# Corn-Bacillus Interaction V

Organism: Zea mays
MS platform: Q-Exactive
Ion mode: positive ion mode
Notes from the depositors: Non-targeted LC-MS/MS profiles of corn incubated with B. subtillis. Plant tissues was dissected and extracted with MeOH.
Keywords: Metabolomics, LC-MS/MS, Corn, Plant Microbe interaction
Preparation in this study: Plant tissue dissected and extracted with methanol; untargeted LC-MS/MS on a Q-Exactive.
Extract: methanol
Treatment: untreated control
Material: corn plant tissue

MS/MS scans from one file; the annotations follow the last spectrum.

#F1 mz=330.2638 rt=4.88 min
strong (>30%): 295.2258 [C18H31O3+ loss of H2O + NH3] 277.2159 [C18H29O2+ loss of 2 H2O + NH3] 195.1409 149.1326 [C11H17+] 139.1117 [C9H15O+] 135.1185 133.1012 [C10H13+] 121.1012 [C9H13+] 109.1012 [C8H13+] 107.0855 [C8H11+] 95.0855 [C7H11+] 93.0699 [C7H9+] 91.0543 [C7H7+] 83.0857 [C6H11+] 81.0700 [C6H9+] 79.0544 [C6H7+]
medium (5-30%): 173.1194 [C12H15N+•] 161.1327 [C12H17+] 159.1189 151.1119 [C10H15O+] 147.1187 131.0856 [C10H11+] 125.0975 119.0857 [C9H11+] 105.0699 [C8H9+] 99.0805 [C6H11O+] 97.1012 [C7H13+] 83.0493 [C5H7O+]
#F2 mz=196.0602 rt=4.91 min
strong (>30%): 178.0499 [C9H8NO3+ loss of H2O] 150.0550 [C8H8NO2+ loss of CH2O2]
medium (5-30%): 196.0604 [C9H10NO4+ (precursor)] 179.0534 167.0703 151.0585 140.0706 [C7H10NO2+ loss of C2O2] 131.9743 123.0440 [C7H7O2+ loss of C2H3NO2] 122.0599 [C7H8NO+ loss of C2H2O3] 113.9637 95.0491 [C6H7O+]
weak (<5%): 139.0628 135.0316 81.0700
#F3 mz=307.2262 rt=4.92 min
strong (>30%): 307.2302 [C19H31O3+ (precursor)] 291.1949 289.1794 277.2171 275.1998 [C18H27O2+ loss of CH4O] 163.0755 151.1118 [C10H15O+] 149.0961 [C10H13O+] 135.0804 [C9H11O+] 133.1013 [C10H13+] 125.0960 [C8H13O+] 121.1012 [C9H13+] 119.0855 [C9H11+] 109.1012 [C8H13+] 107.0855 [C8H11+] 105.0697 [C8H9+] 97.1013 [C7H13+] 95.0855 [C7H11+] 93.0698 [C7H9+] 81.0700 [C6H9+] 79.0545 [C6H7+]
medium (5-30%): 163.1118 [C11H15O+] 147.1170 [C11H15+] 145.1016 [C11H13+] 135.1167 [C10H15+] 99.0806 [C6H11O+] 95.0491 [C6H7O+] 91.0543 [C7H7+]
#F4 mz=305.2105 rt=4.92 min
strong (>30%): 305.2095 [C19H29O3+ (precursor)] 273.1849 145.1011 [C11H13+] 135.0805 [C9H11O+] 131.0855 [C10H11+] 119.0856 [C9H11+] 109.0648 [C7H9O+] 107.0855 [C8H11+] 93.0699 [C7H9+] 91.0543 [C7H7+] 81.0700 [C6H9+]
medium (5-30%): 289.1805 275.2007 [C18H27O2+ loss of CH2O] 217.1591 163.0776 161.0962 [C11H13O+] 159.1171 [C12H15+] 157.1014 [C12H13+] 149.0962 [C10H13O+] 147.0805 [C10H11O+] 133.1027 125.0962 [C8H13O+] 117.0700 [C9H9+] 105.0699 [C8H9+] 97.1011 [C7H13+] 95.0854 [C7H11+] 95.0491 [C6H7O+] 79.0544 [C6H7+]
#F5 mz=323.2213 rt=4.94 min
strong (>30%): 305.2103 [C19H29O3+ loss of H2O] 293.2097 [C18H29O3+ loss of CH2O] 291.1944 [C18H27O3+ loss of CH4O] 277.0850 275.2003 [C18H27O2+ loss of CH4O2] 273.1846 [C18H25O2+ loss of CH6O2] 203.1275 [C10H19O4+] 193.1251 149.0980 147.0804 [C10H11O+] 145.1011 [C11H13+] 135.0804 [C9H11O+] 133.1011 [C10H13+] 131.0854 [C10H11+] 125.0960 [C8H13O+] 123.0804 [C8H11O+] 119.0855 [C9H11+] 109.1011 [C8H13+] 109.0647 [C7H9O+] 107.0854 [C8H11+] 105.0701 [C8H9+] 99.0805 [C6H11O+] 97.1012 [C7H13+] 95.0855 [C7H11+] 93.0700 [C7H9+] 83.0856 [C6H11+] 81.0700 [C6H9+] 79.0544 [C6H7+]
#F6 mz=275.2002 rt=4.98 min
strong (>30%): 275.2001 [C18H27O2+ (precursor)]
medium (5-30%): 257.1898 [C18H25O+ loss of H2O] 173.1324 [C13H17+] 163.1117 [C11H15O+] 159.1168 [C12H15+] 149.0962 [C10H13O+] 147.1168 [C11H15+] 145.1012 [C11H13+] 137.0597 [C8H9O2+] 133.1011 [C10H13+] 131.0855 [C10H11+] 123.0804 [C8H11O+] 121.1011 [C9H13+] 121.0648 [C8H9O+] 119.0855 [C9H11+] 109.1012 [C8H13+] 109.0648 [C7H9O+] 107.0855 [C8H11+] 105.0699 [C8H9+] 95.0855 [C7H11+] 93.0699 [C7H9+] 91.0542 [C7H7+] 83.0492 [C5H7O+] 81.0700 [C6H9+] 79.0544 [C6H7+]
weak (<5%): 239.1793 [C18H23+ loss of 2 H2O] 135.1167 [C10H15+] 135.0803 [C9H11O+]
#F7 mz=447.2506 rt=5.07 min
strong (>30%): 335.2577 [C21H35O3+] 169.0260 [C4H10O5P+] 112.9998 [CH6O4P+] 95.0855 [C7H11+] 81.0700 [C6H9+]
medium (5-30%): 336.2611 261.2209 [C18H29O+] 243.2105 [C18H27+] 187.0365 [C4H12O6P+] 173.1325 [C13H17+] 161.1325 [C12H17+] 159.1167 [C12H15+] 149.1326 [C11H17+] 147.1168 [C11H15+] 145.1011 [C11H13+] 135.1168 [C10H15+] 133.1011 [C10H13+] 131.0855 [C10H11+] 123.1168 [C9H15+] 121.1012 [C9H13+] 119.0855 [C9H11+] 109.1012 [C8H13+] 107.0855 [C8H11+] 105.0699 [C8H9+] 93.0699 [C7H9+] 91.0542 [C7H7+] 83.0856 [C6H11+] 79.0544 [C6H7+]
#F8 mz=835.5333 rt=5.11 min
strong (>30%): 576.5070 575.5032 [C37H67O4+] 95.0856 [C7H11+] 81.0700 [C6H9+]
medium (5-30%): 577.5105 313.2728 [C19H37O3+] 263.2365 [C18H31O+] 239.2367 [C16H31O+] 123.1168 [C9H15+] 121.1012 [C9H13+] 109.1012 [C8H13+] 107.0856 [C8H11+] 97.1012 [C7H13+] 93.0700 [C7H9+] 85.1013 [C6H13+] 83.0856 [C6H11+] 79.0544 [C6H7+]
weak (<5%): 574.4924 447.3467 [C28H47O4+] 161.1327 137.1327 [C10H17+] 135.1167 133.1012 [C10H13+] 119.0853 [C9H11+] 105.0697 96.0888 91.0551 82.0735
#F9 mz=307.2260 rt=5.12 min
strong (>30%): 307.2257 [C19H31O3+ (precursor)] 275.2001 [C18H27O2+ loss of CH4O] 133.1012 [C10H13+] 121.1012 [C9H13+] 119.0870 107.0855 [C8H11+] 105.0699 [C8H9+] 95.0855 [C7H11+] 95.0491 [C6H7O+] 93.0699 [C7H9+] 81.0700 [C6H9+]
medium (5-30%): 276.2037 163.1118 [C11H15O+] 159.1168 [C12H15+] 151.1118 [C10H15O+] 149.0962 [C10H13O+] 147.1168 [C11H15+] 145.1012 [C11H13+] 139.1117 [C9H15O+] 135.0804 [C9H11O+] 131.0856 [C10H11+] 125.0961 [C8H13O+] 109.1012 [C8H13+] 107.0491 [C7H7O+] 97.1012 [C7H13+] 91.0552 [C7H7+] 83.0856 [C6H11+] 79.0544 [C6H7+]
#F10 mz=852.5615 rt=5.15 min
strong (>30%): 576.5067 575.5032 [C37H67O4+]
medium (5-30%): 577.5096 123.1168 [C9H15+] 109.1012 [C8H13+] 97.1012 [C7H13+] 95.0856 [C7H11+] 93.0699 [C7H9+] 85.1013 [C6H13+] 83.0857 [C6H11+] 81.0700 [C6H9+]
weak (<5%): 574.4912 447.3470 313.2732 263.2378 239.2376 [C16H31O+] 137.1343 135.1186 133.1011 121.1012 [C9H13+] 107.0854 91.0542 [C7H7+] 79.0543 [C6H7+]
#F11 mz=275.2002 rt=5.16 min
strong (>30%): 275.2000 [C18H27O2+ (precursor)] 133.1011 [C10H13+] 81.0700 [C6H9+]
medium (5-30%): 257.1897 [C18H25O+ loss of H2O] 229.1951 [C17H25+ loss of CH2O2] 173.1323 [C13H17+] 163.1116 [C11H15O+] 161.1325 [C12H17+] 159.1171 [C12H15+] 149.0962 [C10H13O+] 147.1168 [C11H15+] 145.1012 [C11H13+] 135.1169 [C10H15+] 135.0803 [C9H11O+] 131.0855 [C10H11+] 121.1012 [C9H13+] 119.0855 [C9H11+] 117.0698 [C9H9+] 109.1012 [C8H13+] 109.0648 [C7H9O+] 107.0855 [C8H11+] 107.0492 [C7H7O+] 105.0699 [C8H9+] 97.0658 95.0855 [C7H11+] 93.0699 [C7H9+] 91.0542 [C7H7+] 79.0544 [C6H7+]
#F12 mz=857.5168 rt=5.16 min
strong (>30%): 283.0185 [C6H13NaO9P+]
medium (5-30%): 857.5103 [C43H79NaO13P+ (precursor)] 599.5031 597.4857 575.5034 284.0220 203.0525 [C6H12NaO6+] 95.0856 [C7H11+] 81.0701 [C6H9+]
weak (<5%): 598.4882 576.5063 282.9893 282.9754 265.0088 [C6H11NaO8P+] 123.1168 109.1012 [C8H13+] 93.0699 83.0857
#F13 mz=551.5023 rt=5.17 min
strong (>30%): 551.5033 [C35H67O4+ (precursor)] 109.1012 [C8H13+] 95.0855 [C7H11+] 85.1013 [C6H13+] 83.0857 [C6H11+] 81.0701 [C6H9+]
medium (5-30%): 447.3477 377.2666 239.2367 [C16H31O+] 137.1344 123.1168 [C9H15+] 111.1182 97.1012 [C7H13+]
weak (<5%): 448.3561 184.0762 151.1505 125.1335 96.0898 82.0741
#F14 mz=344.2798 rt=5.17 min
strong (>30%): 300.2889 [C18H38NO2+ loss of CO2] 282.2786 [C18H36NO+ loss of CH2O3] 277.2158 [C18H29O2+ loss of CH9NO2] 203.1277 [C10H19O4+] 125.0961 [C8H13O+] 107.0855 [C8H11+] 97.1012 [C7H13+] 88.0757
medium (5-30%): 309.2416 [C19H33O3+ loss of H2O + NH3] 301.2929 291.2314 [C19H31O2+ loss of 2 H2O + NH3] 283.2818 278.2192 276.2031 259.2056 [C18H27O+ loss of CH11NO3] 204.1314 153.0910 [C9H13O2+] 151.1119 [C10H15O+] 135.1167 [C10H15+] 135.0804 [C9H11O+] 121.1011 [C9H13+] 109.1012 [C8H13+] 99.0804 [C6H11O+] 95.0855 [C7H11+] 93.0699 [C7H9+] 83.0856 [C6H11+] 81.0700 [C6H9+] 79.0544 [C6H7+]
#F15 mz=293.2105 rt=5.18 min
strong (>30%): 293.2107 [C18H29O3+ (precursor)] 275.2002 [C18H27O2+ loss of H2O] 223.1331 [C13H19O3+ loss of C5H10] 163.1118 [C11H15O+] 151.1118 [C10H15O+] 109.0649 [C7H9O+] 95.0492 [C6H7O+] 81.0701 [C6H9+]
medium (5-30%): 276.2035 159.1168 [C12H15+] 149.0961 [C10H13O+] 147.1170 [C11H15+] 145.1012 [C11H13+] 133.1012 [C10H13+] 131.0856 [C10H11+] 125.0961 [C8H13O+] 121.1012 [C9H13+] 119.0856 [C9H11+] 109.1012 [C8H13+] 107.0856 [C8H11+] 107.0491 [C7H7O+] 105.0700 [C8H9+] 97.0648 [C6H9O+] 95.0856 [C7H11+] 93.0700 [C7H9+] 91.0542 [C7H7+] 83.0857 [C6H11+] 79.0544 [C6H7+]
#F16 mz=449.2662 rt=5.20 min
strong (>30%): 337.2732 [C21H37O3+] 169.0260 [C4H10O5P+] 112.9998 [CH6O4P+] 95.0855 [C7H11+] 81.0700 [C6H9+]
medium (5-30%): 338.2766 263.2366 [C18H31O+] 133.1011 [C10H13+] 123.1167 [C9H15+] 121.1011 [C9H13+] 119.0855 [C9H11+] 109.1012 [C8H13+] 107.0855 [C8H11+] 97.1012 [C7H13+] 93.0699 [C7H9+] 91.0542 [C7H7+] 83.0856 [C6H11+] 79.0544 [C6H7+]
weak (<5%): 245.2260 [C18H29+] 187.0365 [C4H12O6P+] 161.1324 [C12H17+] 149.1325 147.1168 [C11H15+] 137.1325 135.1168 [C10H15+] 105.0698 [C8H9+]
#F17 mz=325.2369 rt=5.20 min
strong (>30%): 310.3098 295.2260 293.2105 [C18H29O3+ loss of CH4O] 277.2158 275.2001 [C18H27O2+ loss of CH6O2] 163.1118 [C11H15O+] 151.1118 [C10H15O+] 147.1168 [C11H15+] 133.1012 [C10H13+] 125.0960 [C8H13O+] 121.1012 [C9H13+] 119.0856 [C9H11+] 109.1012 [C8H13+] 107.0855 [C8H11+] 105.0699 [C8H9+] 97.0648 [C6H9O+] 95.0855 [C7H11+] 95.0491 [C6H7O+] 93.0699 [C7H9+] 91.0542 [C7H7+] 83.0856 [C6H11+] 81.0700 [C6H9+]
medium (5-30%): 223.1328 149.0962 [C10H13O+] 145.1014 [C11H13+] 135.1167 [C10H15+] 97.1011 [C7H13+] 79.0544 [C6H7+]
#F18 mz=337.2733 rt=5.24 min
strong (>30%): 337.2733 [C21H37O3+ (precursor)] 95.0855 [C7H11+] 81.0700 [C6H9+]
medium (5-30%): 147.1168 [C11H15+] 137.1325 [C10H17+] 135.1184 133.1011 [C10H13+] 123.1168 [C9H15+] 121.1011 [C9H13+] 119.0855 [C9H11+] 109.1012 [C8H13+] 107.0855 [C8H11+] 105.0698 [C8H9+] 97.1012 [C7H13+] 93.0699 [C7H9+] 91.0542 [C7H7+] 83.0856 [C6H11+] 79.0544 [C6H7+]
weak (<5%): 263.2369 [C18H31O+ loss of C3H6O2] 245.2262 [C18H29+ loss of C3H8O3] 175.1481 [C13H19+] 163.1482 [C12H19+] 161.1323 [C12H17+] 149.1326 [C11H17+] 111.0806 [C7H11O+] 97.0648 [C6H9O+] 96.0888 82.0733
#F19 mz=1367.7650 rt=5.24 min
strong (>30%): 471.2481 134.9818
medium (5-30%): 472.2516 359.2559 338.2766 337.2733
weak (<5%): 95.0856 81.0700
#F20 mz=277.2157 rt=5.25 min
strong (>30%): 277.2157 [C18H29O2+ (precursor)] 179.1431 [C12H19O+ loss of C6H10O] 135.1168 [C10H15+] 121.1012 [C9H13+] 107.0855 [C8H11+] 95.0855 [C7H11+] 93.0699 [C7H9+] 81.0700 [C6H9+] 79.0544 [C6H7+]
medium (5-30%): 235.1695 [C15H23O2+ loss of C3H6] 180.1463 165.1277 [C11H17O+] 161.1325 [C12H17+] 151.1117 [C10H15O+] 149.1325 [C11H17+] 147.1167 [C11H15+] 136.1203 133.1012 [C10H13+] 131.0855 [C10H11+] 119.0855 [C9H11+] 111.0804 [C7H11O+] 109.1012 [C8H13+] 105.0699 [C8H9+] 99.0804 [C6H11O+] 95.0492 [C6H7O+] 94.0742 91.0543 [C7H7+] 83.0856 [C6H11+]

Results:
F1 (330.2638): The ion is C18H36NO4+.
F2 (196.0602): Ion C9H10NO4+, likely [M+H]+ of C9H9NO4; structure open. Confidence 0.98.
Chance of each structure for C9H9NO4 [M+H]+: 42% 2-Hydroxy-7-methoxy-2H-1,4-benzoxazin-3(4H)-one, COc1ccc2c(c1)OC(O)C(=O)N2; 58% other
F3 (307.2262): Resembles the [M+H-H2O]+ spectrum of FA 18:3;O2 (m/z 293.2111); the precursor differs by +CH2. (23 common, 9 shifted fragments) Ion formula C19H31O3+. Treat the relationship as a lead only.
F4 (305.2105): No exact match. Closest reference: FA 18:3;O2 ([M+H-H2O]+ 293.2111), shifted by +12.0000 (+C). (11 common, 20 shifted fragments) Ion formula C19H29O3+. The link is tentative. Possibly an in-source product of F5.
F5 (323.2213): The ion is C19H31O4+. Confidence 1.00.
F6 (275.2002): The ion is C18H27O2+. Confidence 1.00.
F7 (447.2506): Ion C22H40O7P+, likely [M+H]+ of C22H39O7P; structure open.
Chance of each structure for C22H39O7P [M+H]+: 11% CCC=CCC=CCC=CCCCCCCCC(=O)OCC(O)COP(=O)(O)OC (in silico); 4% CCC=CCC=CCC=CCCCCCCCC(=O)OC(CO)COP(=O)(O)OC (in silico); 85% other
F8 (835.5333): Ion C43H80O13P+, likely [M+H]+ of C43H79O13P; structure open. Confidence 0.97.
F9 (307.2260): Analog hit: FA 18:2;O3 | [M+H-2H2O]+ | delta +14.0157 | +CH2. 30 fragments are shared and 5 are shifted. That gives C19H31O3+. Reads as one more CH2 (methylated form or homolog). The link is tentative.
F10 (852.5615): Level 3: PI 34:2 | C43H79O13P | [M+NH4]+.
F11 (275.2002): The ion is C18H27O2+. Likely class: Fatty Acyls. May be an in-source fragment.
F12 (857.5168): [M+Na]+ of PI 34:2, C43H79O13P.
F13 (551.5023): The ion is C35H67O4+. Likely class: Glycerolipids. Confidence 0.96.
F14 (344.2798): The ion is C19H38NO4+.
F15 (293.2105): The ion is C18H29O3+. May be an in-source fragment.
F16 (449.2662): Ion C22H42O7P+, likely [M+H]+ of C22H41O7P; structure open. Likely class: Glycerophospholipids. Confidence 0.98.
Chance of each structure for C22H41O7P [M+H]+: 44% CCCCCC=CCC=CCCCCCCCC(=O)OCC(O)COP(=O)(O)OC; 5% CCCCCC=CCC=CCCCCCCCC(=O)OC(CO)COP(=O)(O)OC (in silico); 51% other
F17 (325.2369): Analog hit: FA 18:2;O3 | [M+H-H2O]+ | delta +14.0157 | +CH2. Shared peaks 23, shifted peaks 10. Ion formula C19H33O4+. The scaffold is a hypothesis.
F18 (337.2733): The ion is C21H37O3+.
F19 (1367.7650): No confident match or formula.
F20 (277.2157): The ion is C18H29O2+.
